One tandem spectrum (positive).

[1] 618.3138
69.0703:4 70.0655:100[C4H8N+] 71.0688:4 84.0445:1 86.0966:85[C5H12N+] 87.0999:4 102.0550:2 181.0973:10[C9H13N2O2+] 182.0813:2 183.1494:2 199.1078:9[C9H15N2O3+] 209.0922:8[C10H13N2O3+] 211.1441:1 227.1029:4[C10H15N2O4+] 233.1286:3 279.1342:82[C14H19N2O4+] 280.1377:13 294.1814:3 322.1759:1 340.1867:2 392.2184:3
What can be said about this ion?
Ion formula C30H44N5O9+; adduct and structure open. Class: Polypeptides. RT = 145 s

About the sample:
Sample origin: Homo sapiens
MS platform: Q Exactive
This injection: material: human milk
